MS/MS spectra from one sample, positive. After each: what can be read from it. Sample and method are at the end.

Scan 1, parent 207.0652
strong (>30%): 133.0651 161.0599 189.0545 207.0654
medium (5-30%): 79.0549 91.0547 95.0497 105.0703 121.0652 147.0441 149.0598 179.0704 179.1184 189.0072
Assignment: The ion is C11H11O4+. Estimated probability 0.99. RT = 3.4 min.
Peaks: m/z 207.0654 C11H11O4+ precursor; m/z 189.0545 C11H9O3+ (loss of H2O); m/z 179.0704 C10H11O3+ (loss of CO); m/z 161.0599 C10H9O2+ (loss of CH2O2); m/z 149.0598 C9H9O2+ (loss of C2H2O2); m/z 147.0441 C9H7O2+ (loss of C2H4O2); m/z 133.0651 C9H9O+ (loss of C2H2O3); m/z 121.0652 C8H9O+ (loss of C3H2O3); m/z 105.0703 C8H9+ (loss of C3H2O4); m/z 95.0497 C6H7O+ (loss of C5H4O3); m/z 91.0547 C7H7+ (loss of C4H4O4); m/z 79.0549 C6H7+ (loss of C5H4O4)

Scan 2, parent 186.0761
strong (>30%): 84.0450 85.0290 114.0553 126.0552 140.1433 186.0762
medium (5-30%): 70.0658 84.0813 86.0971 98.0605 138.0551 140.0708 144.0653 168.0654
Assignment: The ion is C8H12NO4+. Estimated probability 1.00. RT = 3.1 min.
Peaks: m/z 186.0762 C8H12NO4+ precursor; m/z 168.0654 C8H10NO3+ (loss of H2O); m/z 144.0653 C6H10NO3+ (loss of C2H2O); m/z 140.0708 C7H10NO2+ (loss of CH2O2); m/z 138.0551 C7H8NO2+ (loss of CH4O2); m/z 126.0552 C6H8NO2+ (loss of C2H4O2); m/z 114.0553 C5H8NO2+ (loss of C3H4O2); m/z 98.0605 C5H8NO+ (loss of C3H4O3); m/z 86.0971 C5H12N+ (loss of C3O4); m/z 85.0290 C4H5O2+ (loss of C4H7NO2); m/z 84.0813 C5H10N+ (loss of C3H2O4); m/z 84.0450 C4H6NO+ (loss of C4H6O3); m/z 70.0658 C4H8N+ (loss of C4H4O4)

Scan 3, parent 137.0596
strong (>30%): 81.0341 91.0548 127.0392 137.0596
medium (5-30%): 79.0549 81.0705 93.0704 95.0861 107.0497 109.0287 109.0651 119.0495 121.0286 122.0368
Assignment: The ion is C8H9O2+. Estimated probability 1.00. RT = 3.7 min.
Peaks: m/z 137.0596 C8H9O2+ precursor; m/z 121.0286 C7H5O2+ (loss of CH4); m/z 119.0495 C8H7O+ (loss of H2O); m/z 109.0651 C7H9O+ (loss of CO); m/z 109.0287 C6H5O2+ (loss of C2H4); m/z 107.0497 C7H7O+ (loss of CH2O); m/z 93.0704 C7H9+ (loss of CO2); m/z 91.0548 C7H7+ (loss of CH2O2); m/z 81.0705 C6H9+ (loss of C2O2); m/z 81.0341 C5H5O+ (loss of C3H4O); m/z 79.0549 C6H7+ (loss of C2H2O2)

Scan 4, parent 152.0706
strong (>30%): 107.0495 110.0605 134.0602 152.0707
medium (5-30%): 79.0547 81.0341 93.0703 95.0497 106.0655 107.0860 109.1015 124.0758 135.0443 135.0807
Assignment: The ion is C8H10NO2+. Estimated probability 1.00. RT = 3.1 min.
Peaks: m/z 152.0707 C8H10NO2+ precursor; m/z 135.0443 C8H7O2+ (loss of NH3); m/z 134.0602 C8H8NO+ (loss of H2O); m/z 124.0758 C7H10NO+ (loss of CO); m/z 110.0605 C6H8NO+ (loss of C2H2O); m/z 107.0495 C7H7O+ (loss of CH3NO); m/z 106.0655 C7H8N+ (loss of CH2O2); m/z 95.0497 C6H7O+ (loss of C2H3NO); m/z 93.0703 C7H9+ (loss of CHNO2); m/z 81.0341 C5H5O+ (loss of C3H5NO); m/z 79.0547 C6H7+ (loss of C2H3NO2)

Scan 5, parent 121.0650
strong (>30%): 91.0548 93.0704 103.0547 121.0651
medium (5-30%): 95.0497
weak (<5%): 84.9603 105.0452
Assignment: The ion is C8H9O+. Estimated probability 1.00. RT = 3.1 min.
Peaks: m/z 121.0651 C8H9O+ precursor; m/z 103.0547 C8H7+ (loss of H2O); m/z 95.0497 C6H7O+ (loss of C2H2); m/z 93.0704 C7H9+ (loss of CO); m/z 91.0548 C7H7+ (loss of CH2O)

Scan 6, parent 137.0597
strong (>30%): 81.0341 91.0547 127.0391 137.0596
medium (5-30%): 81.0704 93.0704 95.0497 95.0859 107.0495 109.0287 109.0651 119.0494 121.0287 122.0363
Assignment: The ion is C8H9O2+. Estimated probability 1.00. RT = 4.1 min.
Peaks: m/z 137.0596 C8H9O2+ precursor; m/z 121.0287 C7H5O2+ (loss of CH4); m/z 119.0494 C8H7O+ (loss of H2O); m/z 109.0651 C7H9O+ (loss of CO); m/z 109.0287 C6H5O2+ (loss of C2H4); m/z 107.0495 C7H7O+ (loss of CH2O); m/z 95.0497 C6H7O+ (loss of C2H2O); m/z 93.0704 C7H9+ (loss of CO2); m/z 91.0547 C7H7+ (loss of CH2O2); m/z 81.0704 C6H9+ (loss of C2O2); m/z 81.0341 C5H5O+ (loss of C3H4O)

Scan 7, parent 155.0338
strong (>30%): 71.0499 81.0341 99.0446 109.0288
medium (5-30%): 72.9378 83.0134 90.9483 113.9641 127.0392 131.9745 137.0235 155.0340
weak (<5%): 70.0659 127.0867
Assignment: Neutral formula C7H6O4 ([M+H]+); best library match patulin, SMILES O=C1C=C2C(=CCOC2O)O1. RT = 3.4 min.
Peaks: m/z 155.0340 C7H7O4+ precursor; m/z 137.0235 C7H5O3+ (loss of H2O); m/z 127.0392 C6H7O3+ (loss of CO); m/z 109.0288 C6H5O2+ (loss of CH2O2); m/z 99.0446 C5H7O2+ (loss of C2O2); m/z 83.0134 C4H3O2+ (loss of C3H4O2); m/z 81.0341 C5H5O+ (loss of C2H2O3); m/z 71.0499 C4H7O+ (loss of C3O3)

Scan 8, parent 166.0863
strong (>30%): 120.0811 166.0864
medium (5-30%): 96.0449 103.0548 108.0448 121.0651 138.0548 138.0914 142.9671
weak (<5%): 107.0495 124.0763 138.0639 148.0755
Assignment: Likely formula C9H11NO2 ([M+H]+, ion C9H12NO2+). Estimated probability 0.98. RT = 4.0 min.
Ranked candidates for C9H11NO2 [M+H]+: 49% Phenylalanine, NC(Cc1ccccc1)C(=O)O; 51% not listed
Peaks: m/z 166.0864 C9H12NO2+ precursor; m/z 148.0755 C9H10NO+ (loss of H2O); m/z 138.0914 C8H12NO+ (loss of CO); m/z 138.0548 C7H8NO2+ (loss of C2H4); m/z 124.0763 C7H10NO+ (loss of C2H2O); m/z 121.0651 C8H9O+ (loss of CH3NO); m/z 120.0811 C8H10N+ (loss of CH2O2); m/z 108.0448 C6H6NO+ (loss of C3H6O); m/z 107.0495 C7H7O+ (loss of C2H5NO); m/z 103.0548 C8H7+ (loss of CH5NO2); m/z 96.0449 C5H6NO+ (loss of C4H6O)

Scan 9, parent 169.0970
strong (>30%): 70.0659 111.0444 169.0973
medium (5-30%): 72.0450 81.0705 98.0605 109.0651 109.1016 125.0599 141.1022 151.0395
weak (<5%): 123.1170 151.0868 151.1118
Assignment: The ion is C8H13N2O2+. Estimated probability 0.99. RT = 3.8 min.
Peaks: m/z 169.0973 C8H13N2O2+ precursor; m/z 151.0868 C8H11N2O+ (loss of H2O); m/z 141.1022 C7H13N2O+ (loss of CO); m/z 125.0599 C7H9O2+ (loss of CH4N2); m/z 111.0444 C6H7O2+ (loss of C2H6N2); m/z 109.0651 C7H9O+ (loss of CH4N2O); m/z 98.0605 C5H8NO+ (loss of C3H5NO); m/z 81.0705 C6H9+ (loss of C2H4N2O2); m/z 72.0450 C3H6NO+ (loss of C5H7NO); m/z 70.0659 C4H8N+ (loss of C4H5NO2)

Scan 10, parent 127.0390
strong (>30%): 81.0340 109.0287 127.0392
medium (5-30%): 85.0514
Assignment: The ion is C6H7O3+. Estimated probability 1.00. RT = 3.4 min.
Peaks: m/z 127.0392 C6H7O3+ precursor; m/z 109.0287 C6H5O2+ (loss of H2O); m/z 81.0340 C5H5O+ (loss of CH2O2)

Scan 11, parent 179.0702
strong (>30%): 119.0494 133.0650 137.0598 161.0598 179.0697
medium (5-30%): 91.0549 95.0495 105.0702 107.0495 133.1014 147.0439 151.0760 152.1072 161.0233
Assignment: Likely formula C10H10O3 ([M+H]+, ion C10H11O3+). Estimated probability 0.84. RT = 3.5 min.
Peaks: m/z 179.0697 C10H11O3+ precursor; m/z 161.0598 C10H9O2+ (loss of H2O); m/z 151.0760 C9H11O2+ (loss of CO); m/z 147.0439 C9H7O2+ (loss of CH4O); m/z 137.0598 C8H9O2+ (loss of C2H2O); m/z 133.0650 C9H9O+ (loss of CH2O2); m/z 119.0494 C8H7O+ (loss of C2H4O2); m/z 107.0495 C7H7O+ (loss of C3H4O2); m/z 105.0702 C8H9+ (loss of C2H2O3); m/z 95.0495 C6H7O+ (loss of C4H4O2); m/z 91.0549 C7H7+ (loss of C3H4O3)

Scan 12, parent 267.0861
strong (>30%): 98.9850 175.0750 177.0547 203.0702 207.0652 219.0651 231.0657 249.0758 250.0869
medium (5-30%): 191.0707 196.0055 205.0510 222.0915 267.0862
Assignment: The ion is C13H15O6+. Estimated probability 1.00. RT = 3.9 min.
Peaks: m/z 267.0862 C13H15O6+ precursor; m/z 249.0758 C13H13O5+ (loss of H2O); m/z 231.0657 C13H11O4+ (loss of 2 H2O); m/z 219.0651 C12H11O4+ (loss of CH4O2); m/z 207.0652 C11H11O4+ (loss of C2H4O2); m/z 205.0510 C11H9O4+ (loss of C2H6O2); m/z 203.0702 C12H11O3+ (loss of CH2O2 + H2O); m/z 191.0707 C11H11O3+ (loss of C2H4O3); m/z 177.0547 C10H9O3+ (loss of C3H6O3); m/z 175.0750 C11H11O2+ (loss of C2H4O4)

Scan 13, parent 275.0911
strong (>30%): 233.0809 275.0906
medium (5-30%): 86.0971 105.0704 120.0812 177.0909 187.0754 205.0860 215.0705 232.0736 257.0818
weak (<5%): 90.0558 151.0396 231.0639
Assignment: The ion is C15H15O5+. Estimated probability 1.00. RT = 3.3 min.
Peaks: m/z 275.0906 C15H15O5+ precursor; m/z 257.0818 C15H13O4+ (loss of H2O); m/z 233.0809 C13H13O4+ (loss of C2H2O); m/z 215.0705 C13H11O3+ (loss of C2H4O2); m/z 205.0860 C12H13O3+ (loss of C3H2O2); m/z 187.0754 C12H11O2+ (loss of C3H4O3); m/z 177.0909 C11H13O2+ (loss of C4H2O3); m/z 151.0396 C8H7O3+ (loss of C7H8O2); m/z 105.0704 C8H9+ (loss of C7H6O5)

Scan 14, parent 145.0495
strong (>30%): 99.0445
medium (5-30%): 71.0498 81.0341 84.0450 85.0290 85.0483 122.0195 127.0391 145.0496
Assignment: The ion is C6H9O4+. Estimated probability 1.00. RT = 3.5 min.
Peaks: m/z 145.0496 C6H9O4+ precursor; m/z 127.0391 C6H7O3+ (loss of H2O); m/z 99.0445 C5H7O2+ (loss of CH2O2); m/z 85.0290 C4H5O2+ (loss of C2H4O2); m/z 81.0341 C5H5O+ (loss of CH2O2 + H2O); m/z 71.0498 C4H7O+ (loss of C2H2O3)

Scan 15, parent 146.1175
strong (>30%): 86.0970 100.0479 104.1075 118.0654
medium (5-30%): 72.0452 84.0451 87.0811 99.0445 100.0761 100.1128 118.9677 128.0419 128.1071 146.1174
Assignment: The ion is C7H16NO2+. Estimated probability 1.00. RT = 3.6 min.
Peaks: m/z 146.1174 C7H16NO2+ precursor; m/z 128.1071 C7H14NO+ (loss of H2O); m/z 104.1075 C5H14NO+ (loss of C2H2O); m/z 100.1128 C6H14N+ (loss of CH2O2); m/z 100.0761 C5H10NO+ (loss of C2H6O); m/z 87.0811 C5H11O+ (loss of C2H5NO); m/z 86.0970 C5H12N+ (loss of C2H4O2); m/z 84.0451 C4H6NO+ (loss of C3H10O); m/z 72.0452 C3H6NO+ (loss of C4H10O)

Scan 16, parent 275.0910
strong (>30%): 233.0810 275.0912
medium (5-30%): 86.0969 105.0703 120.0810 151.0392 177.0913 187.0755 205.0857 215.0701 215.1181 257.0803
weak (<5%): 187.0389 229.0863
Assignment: The ion is C15H15O5+. Estimated probability 1.00. RT = 3.7 min.
Peaks: m/z 275.0912 C15H15O5+ precursor; m/z 233.0810 C13H13O4+ (loss of C2H2O); m/z 229.0863 C14H13O3+ (loss of CH2O2); m/z 215.0701 C13H11O3+ (loss of C2H4O2); m/z 205.0857 C12H13O3+ (loss of C3H2O2); m/z 187.0755 C12H11O2+ (loss of C3H4O3); m/z 187.0389 C11H7O3+ (loss of C4H8O2); m/z 177.0913 C11H13O2+ (loss of C4H2O3); m/z 151.0392 C8H7O3+ (loss of C7H8O2); m/z 105.0703 C8H9+ (loss of C7H6O5)

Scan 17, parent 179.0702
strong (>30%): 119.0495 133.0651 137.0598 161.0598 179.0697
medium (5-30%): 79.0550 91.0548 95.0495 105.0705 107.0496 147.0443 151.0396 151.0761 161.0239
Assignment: Best ion formula, uncertain: C10H11O3+. May be an in-source fragment. Estimated probability 0.72. RT = 3.9 min.
Peaks: m/z 179.0697 C10H11O3+ precursor; m/z 161.0598 C10H9O2+ (loss of H2O); m/z 151.0761 C9H11O2+ (loss of CO); m/z 151.0396 C8H7O3+ (loss of C2H4); m/z 147.0443 C9H7O2+ (loss of CH4O); m/z 137.0598 C8H9O2+ (loss of C2H2O); m/z 133.0651 C9H9O+ (loss of CH2O2); m/z 119.0495 C8H7O+ (loss of C2H4O2); m/z 107.0496 C7H7O+ (loss of C3H4O2); m/z 105.0705 C8H9+ (loss of C2H2O3); m/z 95.0495 C6H7O+ (loss of C4H4O2); m/z 91.0548 C7H7+ (loss of C3H4O3); m/z 79.0550 C6H7+ (loss of C4H4O3)

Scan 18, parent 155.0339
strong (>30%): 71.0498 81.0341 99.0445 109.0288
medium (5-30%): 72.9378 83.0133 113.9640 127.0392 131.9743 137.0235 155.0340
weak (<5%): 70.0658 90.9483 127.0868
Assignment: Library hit: patulin; C7H6O4; [M+H]+; O=C1C=C2C(=CCOC2O)O1. RT = 3.8 min.
Peaks: m/z 155.0340 C7H7O4+ precursor; m/z 137.0235 C7H5O3+ (loss of H2O); m/z 127.0392 C6H7O3+ (loss of CO); m/z 109.0288 C6H5O2+ (loss of CH2O2); m/z 99.0445 C5H7O2+ (loss of C2O2); m/z 83.0133 C4H3O2+ (loss of C3H4O2); m/z 81.0341 C5H5O+ (loss of C2H2O3); m/z 71.0498 C4H7O+ (loss of C3O3)

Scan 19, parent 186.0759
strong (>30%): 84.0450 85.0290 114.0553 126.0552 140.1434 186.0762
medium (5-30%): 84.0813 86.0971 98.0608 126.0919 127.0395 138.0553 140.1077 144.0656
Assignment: The ion is C8H12NO4+. Estimated probability 1.00. RT = 3.5 min.
Peaks: m/z 186.0762 C8H12NO4+ precursor; m/z 144.0656 C6H10NO3+ (loss of C2H2O); m/z 138.0553 C7H8NO2+ (loss of CH4O2); m/z 127.0395 C6H7O3+ (loss of C2H5NO); m/z 126.0552 C6H8NO2+ (loss of C2H4O2); m/z 114.0553 C5H8NO2+ (loss of C3H4O2); m/z 98.0608 C5H8NO+ (loss of C3H4O3); m/z 86.0971 C5H12N+ (loss of C3O4); m/z 85.0290 C4H5O2+ (loss of C4H7NO2); m/z 84.0813 C5H10N+ (loss of C3H2O4); m/z 84.0450 C4H6NO+ (loss of C4H6O3)

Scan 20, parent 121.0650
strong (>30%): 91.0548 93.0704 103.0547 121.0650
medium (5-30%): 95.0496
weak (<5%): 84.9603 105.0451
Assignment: The ion is C8H9O+. Estimated probability 1.00. RT = 3.9 min.
Peaks: m/z 121.0650 C8H9O+ precursor; m/z 103.0547 C8H7+ (loss of H2O); m/z 95.0496 C6H7O+ (loss of C2H2); m/z 93.0704 C7H9+ (loss of CO); m/z 91.0548 C7H7+ (loss of CH2O)

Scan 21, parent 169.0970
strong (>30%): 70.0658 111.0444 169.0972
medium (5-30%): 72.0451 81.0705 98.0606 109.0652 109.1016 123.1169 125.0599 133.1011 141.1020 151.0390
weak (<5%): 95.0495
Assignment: The ion is C8H13N2O2+. Estimated probability 0.99. RT = 3.4 min.
Peaks: m/z 169.0972 C8H13N2O2+ precursor; m/z 141.1020 C7H13N2O+ (loss of CO); m/z 125.0599 C7H9O2+ (loss of CH4N2); m/z 111.0444 C6H7O2+ (loss of C2H6N2); m/z 109.0652 C7H9O+ (loss of CH4N2O); m/z 98.0606 C5H8NO+ (loss of C3H5NO); m/z 95.0495 C6H7O+ (loss of C2H6N2O); m/z 81.0705 C6H9+ (loss of C2H4N2O2); m/z 72.0451 C3H6NO+ (loss of C5H7NO); m/z 70.0658 C4H8N+ (loss of C4H5NO2)

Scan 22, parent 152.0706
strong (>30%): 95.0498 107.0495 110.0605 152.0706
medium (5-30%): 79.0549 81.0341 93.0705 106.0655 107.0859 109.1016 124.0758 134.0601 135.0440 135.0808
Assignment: The ion is C8H10NO2+. Estimated probability 1.00. RT = 3.5 min.
Peaks: m/z 152.0706 C8H10NO2+ precursor; m/z 135.0440 C8H7O2+ (loss of NH3); m/z 134.0601 C8H8NO+ (loss of H2O); m/z 124.0758 C7H10NO+ (loss of CO); m/z 110.0605 C6H8NO+ (loss of C2H2O); m/z 107.0495 C7H7O+ (loss of CH3NO); m/z 106.0655 C7H8N+ (loss of CH2O2); m/z 95.0498 C6H7O+ (loss of C2H3NO); m/z 93.0705 C7H9+ (loss of CHNO2); m/z 81.0341 C5H5O+ (loss of C3H5NO); m/z 79.0549 C6H7+ (loss of C2H3NO2)

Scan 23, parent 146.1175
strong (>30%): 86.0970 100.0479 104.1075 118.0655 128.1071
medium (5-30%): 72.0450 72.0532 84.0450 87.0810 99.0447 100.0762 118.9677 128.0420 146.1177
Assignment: The ion is C7H16NO2+. Estimated probability 1.00. RT = 3.2 min.
Peaks: m/z 146.1177 C7H16NO2+ precursor; m/z 128.1071 C7H14NO+ (loss of H2O); m/z 104.1075 C5H14NO+ (loss of C2H2O); m/z 100.0762 C5H10NO+ (loss of C2H6O); m/z 87.0810 C5H11O+ (loss of C2H5NO); m/z 86.0970 C5H12N+ (loss of C2H4O2); m/z 84.0450 C4H6NO+ (loss of C3H10O); m/z 72.0450 C3H6NO+ (loss of C4H10O)

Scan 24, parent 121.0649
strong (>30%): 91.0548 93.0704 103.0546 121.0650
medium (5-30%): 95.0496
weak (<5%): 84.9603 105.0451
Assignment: The ion is C8H9O+. Estimated probability 1.00. RT = 3.5 min.
Peaks: m/z 121.0650 C8H9O+ precursor; m/z 103.0546 C8H7+ (loss of H2O); m/z 95.0496 C6H7O+ (loss of C2H2); m/z 93.0704 C7H9+ (loss of CO); m/z 91.0548 C7H7+ (loss of CH2O)

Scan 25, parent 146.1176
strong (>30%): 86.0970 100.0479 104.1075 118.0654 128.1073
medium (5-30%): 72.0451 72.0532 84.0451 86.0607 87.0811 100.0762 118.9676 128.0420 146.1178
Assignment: The ion is C7H16NO2+. Estimated probability 1.00. RT = 4.0 min.
Peaks: m/z 146.1178 C7H16NO2+ precursor; m/z 128.1073 C7H14NO+ (loss of H2O); m/z 104.1075 C5H14NO+ (loss of C2H2O); m/z 100.0762 C5H10NO+ (loss of C2H6O); m/z 87.0811 C5H11O+ (loss of C2H5NO); m/z 86.0970 C5H12N+ (loss of C2H4O2); m/z 86.0607 C4H8NO+ (loss of C3H8O); m/z 84.0451 C4H6NO+ (loss of C3H10O); m/z 72.0451 C3H6NO+ (loss of C4H10O)

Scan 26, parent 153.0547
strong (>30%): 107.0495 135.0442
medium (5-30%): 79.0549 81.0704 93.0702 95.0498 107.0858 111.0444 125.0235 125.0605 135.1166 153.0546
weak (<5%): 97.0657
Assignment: The ion is C8H9O3+. Estimated probability 1.00. RT = 3.7 min.
Peaks: m/z 153.0546 C8H9O3+ precursor; m/z 135.0442 C8H7O2+ (loss of H2O); m/z 125.0605 C7H9O2+ (loss of CO); m/z 125.0235 C6H5O3+ (loss of C2H4); m/z 111.0444 C6H7O2+ (loss of C2H2O); m/z 107.0495 C7H7O+ (loss of CH2O2); m/z 97.0657 C6H9O+ (loss of C2O2); m/z 95.0498 C6H7O+ (loss of C2H2O2); m/z 81.0704 C6H9+ (loss of C2O3); m/z 79.0549 C6H7+ (loss of C2H2O3)

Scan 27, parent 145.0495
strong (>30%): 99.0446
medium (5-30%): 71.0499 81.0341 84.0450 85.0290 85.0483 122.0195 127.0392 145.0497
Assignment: The ion is C6H9O4+. Estimated probability 1.00. RT = 3.9 min.
Peaks: m/z 145.0497 C6H9O4+ precursor; m/z 127.0392 C6H7O3+ (loss of H2O); m/z 99.0446 C5H7O2+ (loss of CH2O2); m/z 85.0290 C4H5O2+ (loss of C2H4O2); m/z 81.0341 C5H5O+ (loss of CH2O2 + H2O); m/z 71.0499 C4H7O+ (loss of C2H2O3)

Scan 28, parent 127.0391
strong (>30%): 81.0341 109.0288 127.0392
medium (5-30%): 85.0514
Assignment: The ion is C6H7O3+. Estimated probability 1.00. RT = 3.9 min.
Peaks: m/z 127.0392 C6H7O3+ precursor; m/z 109.0288 C6H5O2+ (loss of H2O); m/z 81.0341 C5H5O+ (loss of CH2O2)

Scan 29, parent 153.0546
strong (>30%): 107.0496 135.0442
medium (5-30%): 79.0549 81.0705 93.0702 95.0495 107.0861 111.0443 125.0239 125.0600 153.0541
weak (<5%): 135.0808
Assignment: The ion is C8H9O3+. Estimated probability 1.00. RT = 4.1 min.
Peaks: m/z 153.0541 C8H9O3+ precursor; m/z 135.0442 C8H7O2+ (loss of H2O); m/z 125.0600 C7H9O2+ (loss of CO); m/z 125.0239 C6H5O3+ (loss of C2H4); m/z 111.0443 C6H7O2+ (loss of C2H2O); m/z 107.0496 C7H7O+ (loss of CH2O2); m/z 95.0495 C6H7O+ (loss of C2H2O2); m/z 81.0705 C6H9+ (loss of C2O3); m/z 79.0549 C6H7+ (loss of C2H2O3)

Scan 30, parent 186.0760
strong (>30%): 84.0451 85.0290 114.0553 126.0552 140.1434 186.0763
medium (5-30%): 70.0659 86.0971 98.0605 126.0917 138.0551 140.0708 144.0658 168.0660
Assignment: The ion is C8H12NO4+. Estimated probability 1.00. RT = 3.9 min.
Peaks: m/z 186.0763 C8H12NO4+ precursor; m/z 168.0660 C8H10NO3+ (loss of H2O); m/z 144.0658 C6H10NO3+ (loss of C2H2O); m/z 140.0708 C7H10NO2+ (loss of CH2O2); m/z 138.0551 C7H8NO2+ (loss of CH4O2); m/z 126.0552 C6H8NO2+ (loss of C2H4O2); m/z 114.0553 C5H8NO2+ (loss of C3H4O2); m/z 98.0605 C5H8NO+ (loss of C3H4O3); m/z 86.0971 C5H12N+ (loss of C3O4); m/z 85.0290 C4H5O2+ (loss of C4H7NO2); m/z 84.0451 C4H6NO+ (loss of C4H6O3); m/z 70.0659 C4H8N+ (loss of C4H4O4)

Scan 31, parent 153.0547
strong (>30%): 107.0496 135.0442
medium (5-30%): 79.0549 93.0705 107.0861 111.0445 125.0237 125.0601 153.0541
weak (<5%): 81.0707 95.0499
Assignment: The ion is C8H9O3+. Estimated probability 1.00. RT = 3.3 min.
Peaks: m/z 153.0541 C8H9O3+ precursor; m/z 135.0442 C8H7O2+ (loss of H2O); m/z 125.0601 C7H9O2+ (loss of CO); m/z 125.0237 C6H5O3+ (loss of C2H4); m/z 111.0445 C6H7O2+ (loss of C2H2O); m/z 107.0496 C7H7O+ (loss of CH2O2); m/z 95.0499 C6H7O+ (loss of C2H2O2); m/z 81.0707 C6H9+ (loss of C2O3); m/z 79.0549 C6H7+ (loss of C2H2O3)

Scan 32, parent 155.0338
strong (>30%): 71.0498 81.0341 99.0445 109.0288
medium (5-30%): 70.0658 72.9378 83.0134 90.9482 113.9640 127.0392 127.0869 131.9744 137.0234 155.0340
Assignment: C7H6O4, [M+H]+: patulin or an isomer (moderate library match). O=C1C=C2C(=CCOC2O)O1. RT = 4.1 min.
Peaks: m/z 155.0340 C7H7O4+ precursor; m/z 137.0234 C7H5O3+ (loss of H2O); m/z 127.0392 C6H7O3+ (loss of CO); m/z 109.0288 C6H5O2+ (loss of CH2O2); m/z 99.0445 C5H7O2+ (loss of C2O2); m/z 83.0134 C4H3O2+ (loss of C3H4O2); m/z 81.0341 C5H5O+ (loss of C2H2O3); m/z 71.0498 C4H7O+ (loss of C3O3)

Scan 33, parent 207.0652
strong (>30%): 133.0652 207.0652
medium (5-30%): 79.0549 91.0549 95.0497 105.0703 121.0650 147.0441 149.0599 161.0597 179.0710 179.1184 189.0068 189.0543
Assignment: The ion is C11H11O4+. Estimated probability 0.99. RT = 3.8 min.
Peaks: m/z 207.0652 C11H11O4+ precursor; m/z 189.0543 C11H9O3+ (loss of H2O); m/z 179.0710 C10H11O3+ (loss of CO); m/z 161.0597 C10H9O2+ (loss of CH2O2); m/z 149.0599 C9H9O2+ (loss of C2H2O2); m/z 147.0441 C9H7O2+ (loss of C2H4O2); m/z 133.0652 C9H9O+ (loss of C2H2O3); m/z 121.0650 C8H9O+ (loss of C3H2O3); m/z 105.0703 C8H9+ (loss of C3H2O4); m/z 95.0497 C6H7O+ (loss of C5H4O3); m/z 91.0549 C7H7+ (loss of C4H4O4); m/z 79.0549 C6H7+ (loss of C5H4O4)

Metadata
Acquired on: Q Exactive
Run type: blank
Dataset: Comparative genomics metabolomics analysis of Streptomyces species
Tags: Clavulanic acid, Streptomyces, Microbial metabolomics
